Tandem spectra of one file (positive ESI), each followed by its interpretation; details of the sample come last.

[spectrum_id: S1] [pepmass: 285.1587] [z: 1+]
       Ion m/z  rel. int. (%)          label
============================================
       65.0392              2
       70.0658             23       C4H8N+
       79.0540             20        C6H7+
       94.0662             16
       96.0810             15      C6H10N+
      109.0793              6
      118.0680              5
      120.0816             35      C8H10N+
      120.1151              1
      121.0767             47      C7H9N2+
      121.0899             25
      122.0965             20      C8H12N+
      129.0731              4
      130.0645             16       C9H8N+
      130.1393              4
      131.0683             21
      134.9113              2
      135.0906             34     C8H11N2+
      136.0996             44    C8H12N2+•
      137.1064             11     C8H13N2+
      149.1069            100     C9H13N2+
      161.0742              4
      168.0838              6
      182.0842             14   C12H10N2+•
      193.0755              6
      193.0996              9
      194.0939              6
      196.0910              9
      206.0800              6
      210.1254              7
      211.0915              3
      211.1217             10 C14H15N2+ (loss of C3H6O2)
      224.1320              5
      239.1533             15 C16H19N2+ (loss of CH2O2)
      241.2745              6
      257.1331              3
Annotation: C17H21N2O2+; most likely C17H20N2O2 as [M+H]+. No structure assigned. (p = 0.84). Retention 3.3 min.

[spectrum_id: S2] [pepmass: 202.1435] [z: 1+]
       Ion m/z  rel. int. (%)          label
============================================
       41.0374              1
       43.0537             10        C3H7+
       71.0480             15
       72.0794              2
       86.0964            100      C5H12N+
      132.1020             47 C6H14NO2+ (loss of C4H6O)
      156.1382             11 C9H18NO+ (loss of CH2O2)
      184.1336              2
      202.1445              2 C10H20NO3+ precursor
Annotation: C10H20NO3+; most likely C10H19NO3 as [M+H]+. No structure assigned. Likely class: Carboxylic acids and derivatives. (p = 1.00). Retention 3.5 min.

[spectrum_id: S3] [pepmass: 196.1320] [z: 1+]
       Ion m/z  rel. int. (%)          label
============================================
       43.0543             10        C3H7+
       69.0687              5
       71.0854             12       C5H11+
      108.0442             26 C6H6NO+ (loss of C5H12O)
      110.0599             18 C6H8NO+ (loss of C5H10O)
      110.9752              2
      120.0790              5
      122.0598              6 C7H8NO+ (loss of C4H10O)
      123.0045              2
      126.0547             62 C6H8NO2+ (loss of C5H10)
      126.0827              1
      138.1280             15 C9H16N+ (loss of C2H2O2)
      150.1292             10
      154.9658             12
      154.9829              4
      178.1247              4
      196.1324            100 C11H18NO2+ precursor
Annotation: Ion formula C11H18NO2+; adduct and structure open. (p = 1.00). Retention 3.7 min.

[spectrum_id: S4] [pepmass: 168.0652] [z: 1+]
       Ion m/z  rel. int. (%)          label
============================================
       42.0331             24       C2H4N+
       53.0380             27        C4H5+
       68.0500             33       C4H6N+
       70.0661             12 C4H8N+ (loss of C4H2O3)
       80.9814             20
       81.0324             90 C5H5O+ (loss of C3H5NO2)
       84.9590             10
       93.0566             14      C6H7N+•
       96.0442             10 C5H6NO+ (loss of C3H4O2)
       98.0632              4
      122.0601             45 C7H8NO+ (loss of CH2O2)
      126.0551             95 C6H8NO2+ (loss of C2H2O)
      126.1564              2
      150.0552            100 C8H8NO2+ (loss of H2O)
      154.0164             14
      168.0650             82 C8H10NO3+ precursor
Annotation: C8H10NO3+; most likely C8H9NO3 as [M+H]+. No structure assigned. (p = 0.92). Retention 3.7 min.
Chance of each structure for C8H9NO3 [M+H]+: 2-acetyl-3-hydroxy-1-methylpyridin-4-one, CC(=O)c1c(O)c(=O)ccn1C 0.06 | Pyridoxal, Cc1ncc(CO)c(C=O)c1O 0.05 | not listed 0.89

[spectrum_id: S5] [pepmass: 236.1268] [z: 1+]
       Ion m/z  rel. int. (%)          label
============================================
       43.0552              2
       71.0482              9 C4H7O+ (*C(=O)CCC)
      103.0538              4        C8H7+
      107.0495              6       C7H7O+
      120.0806             66 C8H10N+ phenylalanine immonium
      121.1073              1
      149.0602              2 C9H9O2+ (*C(Cc1ccccc1)C(=O)O)
      166.0868            100 C9H12NO2+ (*NC(Cc1ccccc1)C(=O)O)
      190.1258              7
      191.1336              1
      192.0291              3
      194.9473              1
      218.1190              1
      236.1272             12 C13H18NO3+ precursor
Annotation: Neutral formula C13H17NO3 ([M+H]+); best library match Phe-C4:0, SMILES CCCC(=O)NC(Cc1ccccc1)C(=O)O. Retention 3.8 min.

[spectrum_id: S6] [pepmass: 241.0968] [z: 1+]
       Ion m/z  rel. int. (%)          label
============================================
       43.0179              2
      115.0561             15
      128.0504              3
      140.0490             51      C10H6N+
      141.0439              3
      154.0643              7 C11H8N+ (loss of C3H5NO2)
      166.0558              8
      167.0601            100 C11H7N2+ (loss of C3H6O2)
      168.0699              1
      169.0397              4
      169.0759             33 C11H9N2+ (loss of C3H4O2)
      177.0554              4
      192.0691             13    C13H8N2+•
      193.0747             24 C13H9N2+ (loss of CH4O2)
      205.0792              1
      211.0867             13 C13H11N2O+ (loss of CH2O)
      221.0691              5
Annotation: C14H13N2O2+; most likely C14H12N2O2 as [M+H]+. No structure assigned. (p = 0.99). Retention 4.1 min.
Chance of each structure for C14H12N2O2 [M+H]+: 3-hydroxy-1-(9H-pyrido[3,4-b]indol-1-yl)propan-1-one, O=C(CCO)c1nccc2c1[nH]c1ccccc12 (in silico) 0.15 | not listed 0.85

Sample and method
Organism or sample type: Penicillium atrosanguineum
Mass spectrometer: 6545 Q-TOF LC/MS
Preparation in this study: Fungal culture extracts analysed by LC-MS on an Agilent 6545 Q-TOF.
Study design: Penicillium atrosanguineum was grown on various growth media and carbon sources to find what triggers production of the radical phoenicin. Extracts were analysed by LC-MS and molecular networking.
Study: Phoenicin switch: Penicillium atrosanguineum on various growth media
